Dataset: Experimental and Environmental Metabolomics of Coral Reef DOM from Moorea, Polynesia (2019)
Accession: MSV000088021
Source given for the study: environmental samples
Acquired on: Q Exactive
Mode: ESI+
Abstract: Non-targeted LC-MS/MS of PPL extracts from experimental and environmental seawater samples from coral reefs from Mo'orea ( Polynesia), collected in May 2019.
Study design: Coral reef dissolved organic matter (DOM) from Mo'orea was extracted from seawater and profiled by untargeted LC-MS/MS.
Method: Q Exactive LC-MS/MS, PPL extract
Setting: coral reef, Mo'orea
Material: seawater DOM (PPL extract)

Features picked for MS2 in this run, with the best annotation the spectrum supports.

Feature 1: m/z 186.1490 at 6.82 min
79.0545(4%)
81.0701(100%) C6H9+
83.0857(5%) C6H11+
85.0650(29%) C5H9O+
91.0543(11%) C7H7+ (C3H13NO2 lost)
93.0700(3%)
95.0856(4%)
97.1013(3%)
105.0700(4%)
107.0856(6%) C8H11+ (C2H9NO2 lost)
109.1013(12%) C8H13+ (C2H7NO2 lost)
123.1169(35%) C9H15+ (CH5NO2 lost)
133.1013(29%) C10H13+ (2 H2O + NH3 lost)
151.1120(19%) C10H15O+ (H2O + NH3 lost)
169.1225(17%) C10H17O2+ (NH3 lost)
186.1492(6%) precursor
Result: The ion is C10H20NO2+. (p = 1.00)

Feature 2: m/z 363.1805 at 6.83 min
95.0857(21%) C7H11+
107.0856(26%) C8H11+
109.0650(20%) C7H9O+
119.0858(20%) C9H11+
133.1013(21%) C10H13+
145.1013(21%) C11H13+
157.1015(26%) C12H13+
159.1170(21%) C12H15+
171.1172(25%) C13H15+
197.1332(20%) C15H17+
239.1434(23%) C17H19O+
243.1389(21%) C16H19O2+
257.1539(30%) C17H21O2+
271.1690(26%) C18H23O2+ (C2H4O4 lost)
281.1544(25%) C19H21O2+ (CH6O4 lost)
285.1492(38%) C18H21O3+ (C2H6O3 lost)
299.1647(41%) C19H23O3+ (CH2O2 + H2O lost)
303.1602(38%) C18H23O4+ (C2H4O2 lost)
317.1756(37%) C19H25O4+ (CH2O2 lost)
327.1598(39%) C20H23O4+ (2 H2O lost)
345.1707(100%) C20H25O5+ (H2O lost)
363.1810(99%) precursor
Result: The ion is C20H27O6+. (p = 1.00)

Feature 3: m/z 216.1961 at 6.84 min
79.0545(5%) C6H7+
81.0701(31%) C6H9+
83.0857(48%) C6H11+
85.0650(5%) C5H9O+
93.0700(16%) C7H9+
95.0856(22%) C7H11+
97.0649(18%) C6H9O+
97.1013(39%) C7H13+
100.0757(7%) C5H10NO+
107.0856(31%) C8H11+
109.1013(11%) C8H13+
111.0805(18%) C7H11O+
114.0914(8%) C6H12NO+
121.1012(26%) C9H13+ (C3H13NO2 lost)
123.1169(8%) C9H15+ (C3H11NO2 lost)
125.0962(16%)
135.1169(10%) C10H15+ (C2H11NO2 lost)
139.1118(8%) C9H15O+ (C3H11NO lost)
163.1483(100%) C12H19+ (2 H2O + NH3 lost)
181.1588(51%) C12H21O+ (H2O + NH3 lost)
198.1853(25%) C12H24NO+ (H2O lost)
216.1958(10%) precursor
Result: The ion is C12H26NO2+. (p = 1.00)

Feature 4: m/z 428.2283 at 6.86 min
99.0442(31%) C5H7O2+
119.0856(31%) C9H11+
287.1642(33%) C18H23O3+
301.1441(34%) C18H21O4+
301.1805(33%) C19H25O3+
315.1598(49%) C19H23O4+
329.1754(56%) C20H25O4+ (CH9NO4 lost)
333.1333(36%) C18H21O6+ (C3H13NO2 lost)
333.1705(41%) C19H25O5+ (C2H9NO3 lost)
343.1545(32%) C20H23O5+ (CH11NO3 lost)
347.1486(36%) C19H23O6+ (C2H11NO2 lost)
347.1862(69%) C20H27O5+ (CH7NO3 lost)
357.1699(34%) C21H25O5+ (H9NO3 lost)
361.1654(49%) C20H25O6+ (CH9NO2 lost)
365.1597(46%) C19H25O7+ (C2H9NO lost)
375.1808(82%) C21H27O6+ (2 H2O + NH3 lost)
379.1384(33%)
379.1765(43%) C20H27O7+ (CH7NO lost)
393.1529(65%)
393.1923(100%) C21H29O7+ (H2O + NH3 lost)
411.1559(30%)
411.2124(35%)
Result: Likely formula C21H30O8 ([M+NH4]+, ion C21H34NO8+). (p = 0.97)

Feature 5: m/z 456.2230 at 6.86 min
81.0702(33%) C6H9+
89.0598(35%) C4H9O2+
93.0700(32%) C7H9+
95.0492(32%) C6H7O+
99.0442(70%) C5H7O2+
107.0856(35%) C8H11+
109.0648(34%) C7H9O+
329.1751(32%) C20H25O4+
343.1544(45%) C20H23O5+
357.1698(47%) C21H25O5+ (CH9NO4 lost)
357.2072(30%)
361.1654(45%) C20H25O6+ (C2H9NO3 lost)
375.1806(65%) C21H27O6+ (CH7NO3 lost)
379.1770(33%)
385.1605(33%)
389.1597(42%) C21H25O7+ (CH9NO2 lost)
393.1935(48%)
403.1701(68%)
403.2137(40%)
407.1745(38%)
421.1862(100%) C22H29O8+ (H2O + NH3 lost)
439.1999(48%)
Result: Likely formula C22H30O9 ([M+NH4]+, ion C22H34NO9+). (p = 0.97)

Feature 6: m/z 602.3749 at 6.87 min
81.0702(8%) C6H9+
87.0442(8%) C4H7O2+
89.0599(45%) C4H9O2+
95.0494(2%)
99.0442(100%) C5H7O2+
99.0806(13%) C6H11O+
107.0857(2%)
113.0961(2%)
117.0548(16%) C5H9O3+
131.0703(2%)
133.0861(38%) C6H13O3+
143.1069(11%) C8H15O2+
161.0810(3%)
177.1123(6%) C8H17O4+
187.1330(6%) C10H19O3+
195.1224(2%)
215.1279(9%) C11H19O4+
231.1583(3%)
585.3495(4%) C27H53O13+ (NH3 lost)
Result: Likely formula C27H52O13 ([M+NH4]+, ion C27H56NO13+). (p = 0.98)

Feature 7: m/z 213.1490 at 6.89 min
81.0701(5%) C6H9+
83.0857(10%) C6H11+
85.0650(9%) C5H9O+
93.0700(11%) C7H9+
95.0856(8%) C7H11+
107.0856(17%) C8H11+
109.1013(32%) C8H13+
111.0806(22%) C7H11O+
119.0857(17%) C9H11+ (C3H10O3 lost)
121.1013(61%) C9H13+ (C3H8O3 lost)
135.1169(16%) C10H15+ (C2H6O3 lost)
137.0962(100%) C9H13O+ (C3H8O2 lost)
139.0754(12%) C8H11O2+ (C4H10O lost)
149.1327(44%) C11H17+ (CH2O2 + H2O lost)
153.0912(7%) C9H13O2+ (C3H8O lost)
153.1276(10%) C10H17O+ (C2H4O2 lost)
155.1069(6%) C9H15O2+ (C3H6O lost)
159.1171(9%) C12H15+ (3 H2O lost)
167.1433(5%) C11H19O+ (CH2O2 lost)
177.1276(42%) C12H17O+ (2 H2O lost)
195.1382(57%) C12H19O2+ (H2O lost)
213.1467(13%) precursor
Result: Likely formula C12H20O3 ([M+H]+, ion C12H21O3+). (p = 0.94)

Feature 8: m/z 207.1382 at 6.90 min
91.0543(13%) C7H7+
93.0700(13%) C7H9+
95.0493(14%) C6H7O+
105.0701(24%) C8H9+
107.0856(33%) C8H11+
109.0650(18%) C7H9O+ (C6H10O lost)
119.0857(35%) C9H11+ (C4H8O2 lost)
121.1013(19%) C9H13+ (C4H6O2 lost)
123.0805(14%) C8H11O+ (C5H8O lost)
131.0858(13%) C10H11+ (C3H8O2 lost)
133.1013(19%) C10H13+ (C3H6O2 lost)
147.0807(25%) C10H11O+ (C3H8O lost)
147.1171(46%) C11H15+ (C2H4O2 lost)
149.0964(100%) C10H13O+ (C3H6O lost)
151.0326(32%)
151.0756(13%) C9H11O2+ (C4H8 lost)
161.0964(22%) C11H13O+ (C2H6O lost)
161.1326(20%) C12H17+ (CH2O2 lost)
165.1275(25%) C11H17O+ (C2H2O lost)
189.0912(20%)
189.1277(50%) C13H17O+ (H2O lost)
207.1379(90%) precursor
Result: The ion is C13H19O2+. (p = 1.00)
